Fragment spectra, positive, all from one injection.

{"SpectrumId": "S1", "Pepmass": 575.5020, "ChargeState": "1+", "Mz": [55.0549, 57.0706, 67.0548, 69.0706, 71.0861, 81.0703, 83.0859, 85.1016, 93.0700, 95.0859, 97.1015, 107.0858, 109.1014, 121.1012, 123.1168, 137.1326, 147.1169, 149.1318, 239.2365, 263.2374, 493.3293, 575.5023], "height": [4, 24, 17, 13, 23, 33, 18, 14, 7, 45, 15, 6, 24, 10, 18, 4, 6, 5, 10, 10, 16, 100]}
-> Ion C37H67O4+, likely [M+H-H2O]+ of C37H68O5; structure open. Retention 7.3 min.
Peak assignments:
- 55.0549 C4H7+
- 57.0706 C4H9+
- 67.0548 C5H7+
- 69.0706 C5H9+
- 71.0861 C5H11+
- 81.0703 C6H9+
- 83.0859 C6H11+
- 85.1016 C6H13+
- 93.0700 C7H9+
- 95.0859 C7H11+
- 97.1015 C7H13+
- 107.0858 C8H11+
- 109.1014 C8H13+
- 121.1012 C9H13+
- 123.1168 C9H15+
- 137.1326 C10H17+
- 147.1169 C11H15+
- 149.1318 C11H17+
- 239.2365 C16H31O+
- 263.2374 C18H31O+
- 575.5023 precursor

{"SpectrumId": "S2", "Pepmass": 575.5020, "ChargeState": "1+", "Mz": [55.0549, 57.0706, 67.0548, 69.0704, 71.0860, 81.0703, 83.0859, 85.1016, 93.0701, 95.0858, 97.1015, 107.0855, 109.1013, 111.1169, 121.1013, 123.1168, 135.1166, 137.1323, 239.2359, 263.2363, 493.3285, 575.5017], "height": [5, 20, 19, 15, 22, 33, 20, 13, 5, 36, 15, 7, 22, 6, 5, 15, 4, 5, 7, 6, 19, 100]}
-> Ion C37H67O4+, likely [M+H-H2O]+ of C37H68O5; structure open. Retention 7.3 min.
Peak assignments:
- 55.0549 C4H7+
- 57.0706 C4H9+
- 67.0548 C5H7+
- 69.0704 C5H9+
- 71.0860 C5H11+
- 81.0703 C6H9+
- 83.0859 C6H11+
- 85.1016 C6H13+
- 93.0701 C7H9+
- 95.0858 C7H11+
- 97.1015 C7H13+
- 107.0855 C8H11+
- 109.1013 C8H13+
- 111.1169 C8H15+
- 121.1013 C9H13+
- 123.1168 C9H15+
- 135.1166 C10H15+
- 137.1323 C10H17+
- 239.2359 C16H31O+
- 263.2363 C18H31O+
- 575.5017 precursor

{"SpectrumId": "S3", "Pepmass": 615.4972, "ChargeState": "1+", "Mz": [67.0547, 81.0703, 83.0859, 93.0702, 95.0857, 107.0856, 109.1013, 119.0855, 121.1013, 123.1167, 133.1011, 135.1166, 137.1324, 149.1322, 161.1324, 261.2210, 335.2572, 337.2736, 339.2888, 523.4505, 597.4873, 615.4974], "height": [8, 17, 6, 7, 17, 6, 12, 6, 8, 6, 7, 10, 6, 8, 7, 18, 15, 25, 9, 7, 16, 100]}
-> Ion C39H67O5+, likely [M+H]+ of C39H66O5; structure open. Likely class: Glycerolipids. Retention 7.4 min.
Peak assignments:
- 67.0547 C5H7+
- 81.0703 C6H9+
- 83.0859 C6H11+
- 93.0702 C7H9+
- 95.0857 C7H11+
- 107.0856 C8H11+
- 109.1013 C8H13+
- 119.0855 C9H11+
- 121.1013 C9H13+
- 123.1167 C9H15+
- 133.1011 C10H13+
- 135.1166 C10H15+
- 137.1324 C10H17+
- 149.1322 C11H17+
- 161.1324 C12H17+
- 261.2210 C18H29O+
- 335.2572 C21H35O3+
- 337.2736 C21H37O3+
- 339.2888 C21H39O3+
- 523.4505 C36H59O2+ loss of C3H8O3
- 597.4873 C39H65O4+ loss of H2O
- 615.4974 precursor

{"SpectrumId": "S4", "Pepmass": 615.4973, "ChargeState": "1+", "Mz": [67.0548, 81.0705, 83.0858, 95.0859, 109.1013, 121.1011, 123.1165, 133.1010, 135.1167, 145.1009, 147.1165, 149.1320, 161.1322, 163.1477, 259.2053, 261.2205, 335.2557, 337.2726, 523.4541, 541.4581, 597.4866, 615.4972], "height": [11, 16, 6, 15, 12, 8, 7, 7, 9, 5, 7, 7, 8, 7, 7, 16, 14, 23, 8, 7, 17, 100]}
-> Ion C39H67O5+, likely [M+H]+ of C39H66O5; structure open. Likely class: Glycerolipids. Retention 7.3 min.
Peak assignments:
- 67.0548 C5H7+
- 81.0705 C6H9+
- 83.0858 C6H11+
- 95.0859 C7H11+
- 109.1013 C8H13+
- 121.1011 C9H13+
- 123.1165 C9H15+
- 133.1010 C10H13+
- 135.1167 C10H15+
- 145.1009 C11H13+
- 147.1165 C11H15+
- 149.1320 C11H17+
- 161.1322 C12H17+
- 163.1477 C12H19+
- 259.2053 C18H27O+
- 261.2205 C18H29O+
- 337.2726 C21H37O3+
- 597.4866 C39H65O4+ loss of H2O
- 615.4972 precursor

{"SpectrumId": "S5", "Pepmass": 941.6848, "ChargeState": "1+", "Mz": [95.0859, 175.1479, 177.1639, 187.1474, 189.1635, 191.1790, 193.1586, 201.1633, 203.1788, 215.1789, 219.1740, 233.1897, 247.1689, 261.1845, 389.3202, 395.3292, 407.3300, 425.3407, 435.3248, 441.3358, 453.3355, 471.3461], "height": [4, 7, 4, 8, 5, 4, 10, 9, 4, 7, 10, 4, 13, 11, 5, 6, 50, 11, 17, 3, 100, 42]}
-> Composition C60H93O8+; not identified further. Retention 7.3 min.
Peak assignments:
- 175.1479 C13H19+
- 187.1474 C14H19+
- 189.1635 C14H21+
- 191.1790 C14H23+
- 193.1586 C13H21O+
- 201.1633 C15H21+
- 203.1788 C15H23+
- 215.1789 C16H23+
- 219.1740 C15H23O+
- 233.1897 C16H25O+
- 247.1689 C16H23O2+
- 261.1845 C17H25O2+
- 389.3202 C29H41+
- 395.3292 C28H43O+
- 407.3300 C29H43O+
- 425.3407 C29H45O2+
- 435.3248 C30H43O2+
- 453.3355 C30H45O3+
- 471.3461 C30H47O4+

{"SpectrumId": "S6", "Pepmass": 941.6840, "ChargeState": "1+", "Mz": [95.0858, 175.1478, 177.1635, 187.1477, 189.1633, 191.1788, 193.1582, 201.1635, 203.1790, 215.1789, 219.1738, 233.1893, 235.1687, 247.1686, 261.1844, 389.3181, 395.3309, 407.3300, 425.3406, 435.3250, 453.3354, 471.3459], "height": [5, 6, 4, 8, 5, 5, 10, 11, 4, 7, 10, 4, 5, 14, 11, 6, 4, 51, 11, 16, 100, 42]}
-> Composition C60H93O8+; not identified further. Likely class: Prenol lipids. Retention 7.4 min.
Peak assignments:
- 95.0858 C7H11+
- 175.1478 C13H19+
- 177.1635 C13H21+
- 187.1477 C14H19+
- 189.1633 C14H21+
- 191.1788 C14H23+
- 193.1582 C13H21O+
- 201.1635 C15H21+
- 203.1790 C15H23+
- 215.1789 C16H23+
- 219.1738 C15H23O+
- 235.1687 C15H23O2+
- 247.1686 C16H23O2+
- 261.1844 C17H25O2+
- 395.3309 C28H43O+
- 407.3300 C29H43O+
- 425.3406 C29H45O2+
- 435.3250 C30H43O2+
- 453.3354 C30H45O3+
- 471.3459 C30H47O4+

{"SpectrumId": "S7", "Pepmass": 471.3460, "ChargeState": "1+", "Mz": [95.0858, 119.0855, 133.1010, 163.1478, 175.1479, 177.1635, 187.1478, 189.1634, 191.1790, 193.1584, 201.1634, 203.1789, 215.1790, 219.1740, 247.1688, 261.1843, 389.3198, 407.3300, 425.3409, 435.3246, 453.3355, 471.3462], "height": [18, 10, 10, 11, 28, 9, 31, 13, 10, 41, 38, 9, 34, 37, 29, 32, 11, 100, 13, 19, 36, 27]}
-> Composition C30H47O4+; not identified further. Likely class: Prenol lipids. Retention 7.3 min.
Peak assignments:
- 95.0858 C7H11+
- 119.0855 C9H11+
- 133.1010 C10H13+
- 163.1478 C12H19+
- 175.1479 C13H19+
- 177.1635 C13H21+
- 187.1478 C14H19+
- 189.1634 C14H21+
- 191.1790 C14H23+
- 193.1584 C13H21O+
- 201.1634 C15H21+
- 203.1789 C15H23+
- 215.1790 C16H23+
- 219.1740 C15H23O+
- 247.1688 C16H23O2+
- 261.1843 C17H25O2+
- 389.3198 C29H41+ loss of CH6O4
- 407.3300 C29H43O+ loss of CH2O2 + H2O
- 425.3409 C29H45O2+ loss of CH2O2
- 435.3246 C30H43O2+ loss of 2 H2O
- 453.3355 C30H45O3+ loss of H2O
- 471.3462 precursor

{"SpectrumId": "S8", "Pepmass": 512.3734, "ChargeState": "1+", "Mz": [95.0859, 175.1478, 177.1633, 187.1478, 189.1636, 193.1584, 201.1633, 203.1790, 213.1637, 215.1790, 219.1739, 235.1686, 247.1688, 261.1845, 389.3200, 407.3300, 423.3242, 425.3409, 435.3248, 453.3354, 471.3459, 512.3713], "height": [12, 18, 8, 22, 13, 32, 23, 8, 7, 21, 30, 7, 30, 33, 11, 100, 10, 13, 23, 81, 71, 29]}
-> Composition C32H50NO4+; not identified further. Another ion of the same compound would help confirm this. Retention 7.3 min.
Peak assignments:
- 95.0859 C7H11+
- 175.1478 C13H19+
- 177.1633 C13H21+
- 187.1478 C14H19+
- 189.1636 C14H21+
- 193.1584 C13H21O+
- 201.1633 C15H21+
- 203.1790 C15H23+
- 213.1637 C16H21+
- 215.1790 C16H23+
- 219.1739 C15H23O+
- 235.1686 C15H23O2+
- 247.1688 C16H23O2+
- 261.1845 C17H25O2+
- 389.3200 C29H41+
- 407.3300 C29H43O+
- 423.3242 C29H43O2+ loss of C3H7NO2
- 425.3409 C29H45O2+ loss of C3H5NO2
- 435.3248 C30H43O2+ loss of C2H7NO2
- 453.3354 C30H45O3+ loss of C2H5NO
- 471.3459 C30H47O4+ loss of C2H3N
- 512.3713 precursor

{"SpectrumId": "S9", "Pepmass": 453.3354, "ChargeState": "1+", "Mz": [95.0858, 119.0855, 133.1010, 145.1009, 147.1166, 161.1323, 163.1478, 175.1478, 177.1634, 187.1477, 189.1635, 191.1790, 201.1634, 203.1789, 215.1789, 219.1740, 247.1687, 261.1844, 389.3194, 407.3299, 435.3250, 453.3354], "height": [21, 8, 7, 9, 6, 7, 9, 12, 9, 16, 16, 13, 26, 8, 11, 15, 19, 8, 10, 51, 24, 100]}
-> Composition C30H45O3+; not identified further. Retention 7.3 min.
Peak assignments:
- 95.0858 C7H11+
- 119.0855 C9H11+
- 133.1010 C10H13+
- 145.1009 C11H13+
- 147.1166 C11H15+
- 161.1323 C12H17+
- 163.1478 C12H19+
- 175.1478 C13H19+
- 177.1634 C13H21+
- 187.1477 C14H19+
- 189.1635 C14H21+
- 191.1790 C14H23+
- 201.1634 C15H21+
- 203.1789 C15H23+
- 215.1789 C16H23+
- 219.1740 C15H23O+
- 247.1687 C16H23O2+
- 261.1844 C17H25O2+
- 389.3194 C29H41+ loss of CH2O2 + H2O
- 407.3299 C29H43O+ loss of CH2O2
- 435.3250 C30H43O2+ loss of H2O
- 453.3354 precursor

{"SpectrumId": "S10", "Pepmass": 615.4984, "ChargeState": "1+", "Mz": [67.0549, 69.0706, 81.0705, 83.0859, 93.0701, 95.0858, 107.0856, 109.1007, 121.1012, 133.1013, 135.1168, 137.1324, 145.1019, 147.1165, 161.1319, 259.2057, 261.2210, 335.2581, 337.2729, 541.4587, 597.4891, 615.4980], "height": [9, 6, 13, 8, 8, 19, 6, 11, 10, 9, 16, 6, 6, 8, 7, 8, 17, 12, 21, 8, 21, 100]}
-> Ion C39H67O5+, likely [M+H]+ of C39H66O5; structure open. Likely class: Glycerolipids. Retention 7.3 min.
Peak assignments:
- 67.0549 C5H7+
- 69.0706 C5H9+
- 81.0705 C6H9+
- 83.0859 C6H11+
- 93.0701 C7H9+
- 95.0858 C7H11+
- 107.0856 C8H11+
- 109.1007 C8H13+
- 121.1012 C9H13+
- 133.1013 C10H13+
- 135.1168 C10H15+
- 137.1324 C10H17+
- 145.1019 C11H13+
- 147.1165 C11H15+
- 161.1319 C12H17+
- 259.2057 C18H27O+
- 261.2210 C18H29O+
- 335.2581 C21H35O3+
- 337.2729 C21H37O3+
- 597.4891 C39H65O4+ loss of H2O
- 615.4980 precursor

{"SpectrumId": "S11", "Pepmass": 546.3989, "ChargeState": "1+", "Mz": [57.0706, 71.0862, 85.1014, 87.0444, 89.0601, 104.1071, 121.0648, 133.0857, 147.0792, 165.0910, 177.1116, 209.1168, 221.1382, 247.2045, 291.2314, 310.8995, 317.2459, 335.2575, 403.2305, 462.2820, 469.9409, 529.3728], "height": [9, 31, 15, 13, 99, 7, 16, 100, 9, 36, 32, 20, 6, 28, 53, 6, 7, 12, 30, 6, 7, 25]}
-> Composition C29H56NO8+; not identified further. Retention 7.3 min.
Peak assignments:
- 57.0706 C4H9+
- 71.0862 C5H11+
- 85.1014 C6H13+
- 87.0444 C4H7O2+
- 121.0648 C8H9O+
- 165.0910 C10H13O2+
- 209.1168 C12H17O3+
- 247.2045 C17H27O+
- 291.2314 C19H31O2+
- 529.3728 C29H53O8+ loss of NH3

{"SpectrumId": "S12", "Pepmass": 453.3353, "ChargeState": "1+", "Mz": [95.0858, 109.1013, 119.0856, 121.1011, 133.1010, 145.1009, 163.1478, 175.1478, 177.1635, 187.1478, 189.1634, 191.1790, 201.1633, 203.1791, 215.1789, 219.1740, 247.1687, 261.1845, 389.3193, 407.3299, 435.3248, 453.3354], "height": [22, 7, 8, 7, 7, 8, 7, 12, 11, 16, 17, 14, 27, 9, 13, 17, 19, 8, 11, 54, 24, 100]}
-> Composition C30H45O3+; not identified further. Likely class: Prenol lipids. Retention 7.3 min.
Peak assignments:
- 95.0858 C7H11+
- 109.1013 C8H13+
- 119.0856 C9H11+
- 121.1011 C9H13+
- 133.1010 C10H13+
- 145.1009 C11H13+
- 163.1478 C12H19+
- 175.1478 C13H19+
- 177.1635 C13H21+
- 187.1478 C14H19+
- 189.1634 C14H21+
- 191.1790 C14H23+
- 201.1633 C15H21+
- 203.1791 C15H23+
- 215.1789 C16H23+
- 219.1740 C15H23O+
- 247.1687 C16H23O2+
- 261.1845 C17H25O2+
- 389.3193 C29H41+ loss of CH2O2 + H2O
- 407.3299 C29H43O+ loss of CH2O2
- 435.3248 C30H43O2+ loss of H2O
- 453.3354 precursor

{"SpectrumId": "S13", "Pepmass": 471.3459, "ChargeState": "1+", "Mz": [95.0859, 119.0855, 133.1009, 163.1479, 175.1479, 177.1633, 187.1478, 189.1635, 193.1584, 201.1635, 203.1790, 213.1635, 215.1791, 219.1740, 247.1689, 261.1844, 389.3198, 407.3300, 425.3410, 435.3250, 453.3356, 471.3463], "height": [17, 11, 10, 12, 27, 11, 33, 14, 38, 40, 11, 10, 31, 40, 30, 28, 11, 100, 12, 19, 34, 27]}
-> Composition C30H47O4+; not identified further. Likely class: Prenol lipids. Retention 7.4 min.
Peak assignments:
- 95.0859 C7H11+
- 119.0855 C9H11+
- 133.1009 C10H13+
- 163.1479 C12H19+
- 175.1479 C13H19+
- 177.1633 C13H21+
- 187.1478 C14H19+
- 189.1635 C14H21+
- 193.1584 C13H21O+
- 201.1635 C15H21+
- 203.1790 C15H23+
- 213.1635 C16H21+
- 215.1791 C16H23+
- 219.1740 C15H23O+
- 247.1689 C16H23O2+
- 261.1844 C17H25O2+
- 389.3198 C29H41+ loss of CH6O4
- 407.3300 C29H43O+ loss of CH2O2 + H2O
- 425.3410 C29H45O2+ loss of CH2O2
- 435.3250 C30H43O2+ loss of 2 H2O
- 453.3356 C30H45O3+ loss of H2O
- 471.3463 precursor

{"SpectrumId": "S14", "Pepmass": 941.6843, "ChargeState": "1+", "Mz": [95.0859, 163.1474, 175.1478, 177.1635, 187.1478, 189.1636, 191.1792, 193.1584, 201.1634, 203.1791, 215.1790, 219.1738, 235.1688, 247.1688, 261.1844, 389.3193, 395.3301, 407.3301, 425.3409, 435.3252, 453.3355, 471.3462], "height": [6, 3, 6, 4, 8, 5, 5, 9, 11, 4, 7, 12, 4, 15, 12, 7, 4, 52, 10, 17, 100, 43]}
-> Composition C60H93O8+; not identified further. Likely class: Prenol lipids. Retention 7.4 min.
Peak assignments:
- 95.0859 C7H11+
- 175.1478 C13H19+
- 187.1478 C14H19+
- 189.1636 C14H21+
- 191.1792 C14H23+
- 193.1584 C13H21O+
- 201.1634 C15H21+
- 215.1790 C16H23+
- 219.1738 C15H23O+
- 235.1688 C15H23O2+
- 247.1688 C16H23O2+
- 261.1844 C17H25O2+
- 389.3193 C29H41+
- 395.3301 C28H43O+
- 407.3301 C29H43O+
- 425.3409 C29H45O2+
- 435.3252 C30H43O2+
- 453.3355 C30H45O3+
- 471.3462 C30H47O4+

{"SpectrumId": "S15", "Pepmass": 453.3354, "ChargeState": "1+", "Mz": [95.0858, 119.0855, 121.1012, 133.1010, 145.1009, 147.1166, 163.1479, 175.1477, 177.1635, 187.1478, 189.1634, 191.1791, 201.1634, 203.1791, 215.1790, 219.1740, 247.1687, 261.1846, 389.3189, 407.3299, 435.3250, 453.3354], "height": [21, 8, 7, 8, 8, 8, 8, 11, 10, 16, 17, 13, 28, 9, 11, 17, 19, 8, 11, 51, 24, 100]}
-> Composition C30H45O3+; not identified further. Likely class: Prenol lipids. Retention 7.3 min.
Peak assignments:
- 95.0858 C7H11+
- 119.0855 C9H11+
- 121.1012 C9H13+
- 133.1010 C10H13+
- 145.1009 C11H13+
- 147.1166 C11H15+
- 163.1479 C12H19+
- 175.1477 C13H19+
- 177.1635 C13H21+
- 187.1478 C14H19+
- 189.1634 C14H21+
- 191.1791 C14H23+
- 201.1634 C15H21+
- 203.1791 C15H23+
- 215.1790 C16H23+
- 219.1740 C15H23O+
- 247.1687 C16H23O2+
- 261.1846 C17H25O2+
- 389.3189 C29H41+ loss of CH2O2 + H2O
- 407.3299 C29H43O+ loss of CH2O2
- 435.3250 C30H43O2+ loss of H2O
- 453.3354 precursor

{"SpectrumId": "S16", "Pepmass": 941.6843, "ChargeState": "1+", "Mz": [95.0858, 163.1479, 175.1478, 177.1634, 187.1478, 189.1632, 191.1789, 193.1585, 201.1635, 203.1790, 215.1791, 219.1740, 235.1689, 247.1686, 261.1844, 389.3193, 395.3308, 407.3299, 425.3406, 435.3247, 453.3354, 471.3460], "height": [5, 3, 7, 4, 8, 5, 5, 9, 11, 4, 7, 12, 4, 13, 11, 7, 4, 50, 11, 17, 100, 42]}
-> Composition C60H93O8+; not identified further. Likely class: Prenol lipids. Retention 7.3 min.
Peak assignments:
- 95.0858 C7H11+
- 175.1478 C13H19+
- 177.1634 C13H21+
- 187.1478 C14H19+
- 189.1632 C14H21+
- 191.1789 C14H23+
- 193.1585 C13H21O+
- 201.1635 C15H21+
- 203.1790 C15H23+
- 215.1791 C16H23+
- 219.1740 C15H23O+
- 235.1689 C15H23O2+
- 247.1686 C16H23O2+
- 261.1844 C17H25O2+
- 389.3193 C29H41+
- 395.3308 C28H43O+
- 407.3299 C29H43O+
- 425.3406 C29H45O2+
- 435.3247 C30H43O2+
- 453.3354 C30H45O3+
- 471.3460 C30H47O4+

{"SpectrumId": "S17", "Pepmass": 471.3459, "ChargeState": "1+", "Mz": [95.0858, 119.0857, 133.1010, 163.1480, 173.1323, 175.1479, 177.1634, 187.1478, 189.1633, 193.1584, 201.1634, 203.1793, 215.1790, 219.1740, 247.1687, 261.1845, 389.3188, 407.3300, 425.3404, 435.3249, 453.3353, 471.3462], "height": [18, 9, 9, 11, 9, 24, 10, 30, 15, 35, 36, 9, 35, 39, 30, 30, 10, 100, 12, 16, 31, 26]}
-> Composition C30H47O4+; not identified further. Likely class: Prenol lipids. Retention 7.3 min.
Peak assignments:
- 95.0858 C7H11+
- 119.0857 C9H11+
- 133.1010 C10H13+
- 163.1480 C12H19+
- 173.1323 C13H17+
- 175.1479 C13H19+
- 177.1634 C13H21+
- 187.1478 C14H19+
- 189.1633 C14H21+
- 193.1584 C13H21O+
- 201.1634 C15H21+
- 203.1793 C15H23+
- 215.1790 C16H23+
- 219.1740 C15H23O+
- 247.1687 C16H23O2+
- 261.1845 C17H25O2+
- 389.3188 C29H41+ loss of CH6O4
- 407.3300 C29H43O+ loss of CH2O2 + H2O
- 425.3404 C29H45O2+ loss of CH2O2
- 435.3249 C30H43O2+ loss of 2 H2O
- 453.3353 C30H45O3+ loss of H2O
- 471.3462 precursor

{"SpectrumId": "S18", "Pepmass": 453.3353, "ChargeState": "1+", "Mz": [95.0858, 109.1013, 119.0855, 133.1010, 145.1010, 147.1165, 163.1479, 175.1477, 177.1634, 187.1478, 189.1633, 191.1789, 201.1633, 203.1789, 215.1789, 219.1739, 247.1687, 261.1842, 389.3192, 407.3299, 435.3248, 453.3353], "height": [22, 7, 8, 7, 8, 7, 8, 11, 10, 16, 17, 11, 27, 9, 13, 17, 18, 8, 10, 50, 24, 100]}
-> Composition C30H45O3+; not identified further. Likely class: Prenol lipids. Retention 7.4 min.
Peak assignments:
- 95.0858 C7H11+
- 109.1013 C8H13+
- 119.0855 C9H11+
- 133.1010 C10H13+
- 145.1010 C11H13+
- 147.1165 C11H15+
- 163.1479 C12H19+
- 175.1477 C13H19+
- 177.1634 C13H21+
- 187.1478 C14H19+
- 189.1633 C14H21+
- 191.1789 C14H23+
- 201.1633 C15H21+
- 203.1789 C15H23+
- 215.1789 C16H23+
- 219.1739 C15H23O+
- 247.1687 C16H23O2+
- 261.1842 C17H25O2+
- 389.3192 C29H41+ loss of CH2O2 + H2O
- 407.3299 C29H43O+ loss of CH2O2
- 435.3248 C30H43O2+ loss of H2O
- 453.3353 precursor

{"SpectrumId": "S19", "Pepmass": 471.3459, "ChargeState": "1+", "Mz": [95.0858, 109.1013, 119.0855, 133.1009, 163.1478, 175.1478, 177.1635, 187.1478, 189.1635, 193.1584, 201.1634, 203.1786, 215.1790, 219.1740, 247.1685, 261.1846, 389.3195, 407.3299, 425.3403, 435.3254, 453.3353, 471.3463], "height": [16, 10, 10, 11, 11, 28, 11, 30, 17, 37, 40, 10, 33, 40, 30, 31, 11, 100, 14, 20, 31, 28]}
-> Composition C30H47O4+; not identified further. Likely class: Prenol lipids. Retention 7.4 min.
Peak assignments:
- 95.0858 C7H11+
- 109.1013 C8H13+
- 119.0855 C9H11+
- 133.1009 C10H13+
- 163.1478 C12H19+
- 175.1478 C13H19+
- 177.1635 C13H21+
- 187.1478 C14H19+
- 189.1635 C14H21+
- 193.1584 C13H21O+
- 201.1634 C15H21+
- 203.1786 C15H23+
- 215.1790 C16H23+
- 219.1740 C15H23O+
- 247.1685 C16H23O2+
- 261.1846 C17H25O2+
- 389.3195 C29H41+ loss of CH6O4
- 407.3299 C29H43O+ loss of CH2O2 + H2O
- 425.3403 C29H45O2+ loss of CH2O2
- 435.3254 C30H43O2+ loss of 2 H2O
- 453.3353 C30H45O3+ loss of H2O
- 471.3463 precursor

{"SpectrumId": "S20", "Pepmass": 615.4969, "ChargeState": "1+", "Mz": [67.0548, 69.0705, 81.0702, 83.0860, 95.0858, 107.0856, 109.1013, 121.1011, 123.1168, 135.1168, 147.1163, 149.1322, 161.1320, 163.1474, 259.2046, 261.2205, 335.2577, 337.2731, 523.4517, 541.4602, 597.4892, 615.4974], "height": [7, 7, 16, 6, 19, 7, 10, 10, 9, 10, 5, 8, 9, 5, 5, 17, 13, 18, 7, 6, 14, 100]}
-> Ion C39H67O5+, likely [M+H]+ of C39H66O5; structure open. Likely class: Glycerolipids. Retention 7.3 min.
Peak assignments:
- 67.0548 C5H7+
- 69.0705 C5H9+
- 81.0702 C6H9+
- 83.0860 C6H11+
- 95.0858 C7H11+
- 107.0856 C8H11+
- 109.1013 C8H13+
- 121.1011 C9H13+
- 123.1168 C9H15+
- 135.1168 C10H15+
- 147.1163 C11H15+
- 149.1322 C11H17+
- 161.1320 C12H17+
- 163.1474 C12H19+
- 259.2046 C18H27O+
- 261.2205 C18H29O+
- 335.2577 C21H35O3+
- 337.2731 C21H37O3+
- 523.4517 C36H59O2+ loss of C3H8O3
- 541.4602 C36H61O3+ loss of C3H6O2
- 597.4892 C39H65O4+ loss of H2O
- 615.4974 precursor

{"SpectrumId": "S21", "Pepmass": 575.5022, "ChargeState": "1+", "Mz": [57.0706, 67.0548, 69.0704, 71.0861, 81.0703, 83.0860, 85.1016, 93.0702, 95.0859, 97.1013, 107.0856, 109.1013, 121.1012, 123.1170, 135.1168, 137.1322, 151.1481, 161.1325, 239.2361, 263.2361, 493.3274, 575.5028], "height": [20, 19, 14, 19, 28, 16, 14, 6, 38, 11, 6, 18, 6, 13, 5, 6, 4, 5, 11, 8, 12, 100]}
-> Ion C37H67O4+, likely [M+H-H2O]+ of C37H68O5; structure open. Likely class: Glycerolipids. Retention 7.3 min.
Peak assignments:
- 57.0706 C4H9+
- 67.0548 C5H7+
- 69.0704 C5H9+
- 71.0861 C5H11+
- 81.0703 C6H9+
- 83.0860 C6H11+
- 85.1016 C6H13+
- 93.0702 C7H9+
- 95.0859 C7H11+
- 97.1013 C7H13+
- 107.0856 C8H11+
- 109.1013 C8H13+
- 121.1012 C9H13+
- 123.1170 C9H15+
- 135.1168 C10H15+
- 137.1322 C10H17+
- 151.1481 C11H19+
- 161.1325 C12H17+
- 239.2361 C16H31O+
- 263.2361 C18H31O+
- 575.5028 precursor

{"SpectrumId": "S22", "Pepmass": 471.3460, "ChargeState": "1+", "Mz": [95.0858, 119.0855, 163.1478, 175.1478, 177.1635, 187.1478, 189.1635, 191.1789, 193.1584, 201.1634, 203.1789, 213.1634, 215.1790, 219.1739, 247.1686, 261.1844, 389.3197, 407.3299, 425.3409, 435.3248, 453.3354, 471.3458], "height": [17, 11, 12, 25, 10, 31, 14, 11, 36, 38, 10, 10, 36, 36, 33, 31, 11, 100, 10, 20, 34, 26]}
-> Composition C30H47O4+; not identified further. Retention 7.3 min.
Peak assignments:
- 95.0858 C7H11+
- 119.0855 C9H11+
- 163.1478 C12H19+
- 175.1478 C13H19+
- 177.1635 C13H21+
- 187.1478 C14H19+
- 189.1635 C14H21+
- 191.1789 C14H23+
- 193.1584 C13H21O+
- 201.1634 C15H21+
- 203.1789 C15H23+
- 213.1634 C16H21+
- 215.1790 C16H23+
- 219.1739 C15H23O+
- 247.1686 C16H23O2+
- 261.1844 C17H25O2+
- 389.3197 C29H41+ loss of CH6O4
- 407.3299 C29H43O+ loss of CH2O2 + H2O
- 425.3409 C29H45O2+ loss of CH2O2
- 435.3248 C30H43O2+ loss of 2 H2O
- 453.3354 C30H45O3+ loss of H2O
- 471.3458 precursor

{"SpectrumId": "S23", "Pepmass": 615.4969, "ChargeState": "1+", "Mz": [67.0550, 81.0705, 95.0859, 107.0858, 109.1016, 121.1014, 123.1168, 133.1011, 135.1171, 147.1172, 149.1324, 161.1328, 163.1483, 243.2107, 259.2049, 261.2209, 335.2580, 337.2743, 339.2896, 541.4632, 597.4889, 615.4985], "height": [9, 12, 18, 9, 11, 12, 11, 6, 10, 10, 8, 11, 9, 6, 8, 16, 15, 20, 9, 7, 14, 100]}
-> Ion C39H67O5+, likely [M+H]+ of C39H66O5; structure open. Likely class: Glycerolipids. Retention 7.3 min.
Peak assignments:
- 67.0550 C5H7+
- 81.0705 C6H9+
- 95.0859 C7H11+
- 107.0858 C8H11+
- 109.1016 C8H13+
- 121.1014 C9H13+
- 123.1168 C9H15+
- 133.1011 C10H13+
- 135.1171 C10H15+
- 147.1172 C11H15+
- 149.1324 C11H17+
- 161.1328 C12H17+
- 163.1483 C12H19+
- 243.2107 C18H27+
- 259.2049 C18H27O+
- 261.2209 C18H29O+
- 335.2580 C21H35O3+
- 337.2743 C21H37O3+
- 339.2896 C21H39O3+
- 541.4632 C36H61O3+ loss of C3H6O2
- 597.4889 C39H65O4+ loss of H2O
- 615.4985 precursor

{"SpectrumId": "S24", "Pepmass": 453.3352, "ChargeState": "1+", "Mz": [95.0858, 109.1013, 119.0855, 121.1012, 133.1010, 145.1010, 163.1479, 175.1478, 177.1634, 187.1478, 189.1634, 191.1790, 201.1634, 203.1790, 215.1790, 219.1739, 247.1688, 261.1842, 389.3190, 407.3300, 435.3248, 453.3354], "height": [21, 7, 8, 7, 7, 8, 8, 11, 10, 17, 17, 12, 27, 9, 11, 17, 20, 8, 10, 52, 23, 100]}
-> Composition C30H45O3+; not identified further. Retention 7.3 min.
Peak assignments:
- 95.0858 C7H11+
- 109.1013 C8H13+
- 119.0855 C9H11+
- 121.1012 C9H13+
- 133.1010 C10H13+
- 145.1010 C11H13+
- 163.1479 C12H19+
- 175.1478 C13H19+
- 177.1634 C13H21+
- 187.1478 C14H19+
- 189.1634 C14H21+
- 191.1790 C14H23+
- 201.1634 C15H21+
- 203.1790 C15H23+
- 215.1790 C16H23+
- 219.1739 C15H23O+
- 247.1688 C16H23O2+
- 261.1842 C17H25O2+
- 389.3190 C29H41+ loss of CH2O2 + H2O
- 407.3300 C29H43O+ loss of CH2O2
- 435.3248 C30H43O2+ loss of H2O
- 453.3354 precursor

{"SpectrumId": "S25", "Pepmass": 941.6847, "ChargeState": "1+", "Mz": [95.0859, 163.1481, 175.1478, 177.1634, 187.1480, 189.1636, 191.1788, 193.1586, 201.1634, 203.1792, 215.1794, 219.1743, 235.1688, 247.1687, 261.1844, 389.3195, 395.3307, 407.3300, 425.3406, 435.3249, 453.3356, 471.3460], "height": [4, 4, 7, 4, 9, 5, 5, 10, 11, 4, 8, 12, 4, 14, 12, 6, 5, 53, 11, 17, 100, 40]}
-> Composition C60H93O8+; not identified further. Likely class: Prenol lipids. Retention 7.3 min.
Peak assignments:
- 175.1478 C13H19+
- 187.1480 C14H19+
- 189.1636 C14H21+
- 191.1788 C14H23+
- 193.1586 C13H21O+
- 201.1634 C15H21+
- 215.1794 C16H23+
- 219.1743 C15H23O+
- 235.1688 C15H23O2+
- 247.1687 C16H23O2+
- 261.1844 C17H25O2+
- 389.3195 C29H41+
- 395.3307 C28H43O+
- 407.3300 C29H43O+
- 425.3406 C29H45O2+
- 435.3249 C30H43O2+
- 453.3356 C30H45O3+
- 471.3460 C30H47O4+

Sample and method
Source: Thuja occidentalis
Acquired on: Orbitrap Fusion
Sample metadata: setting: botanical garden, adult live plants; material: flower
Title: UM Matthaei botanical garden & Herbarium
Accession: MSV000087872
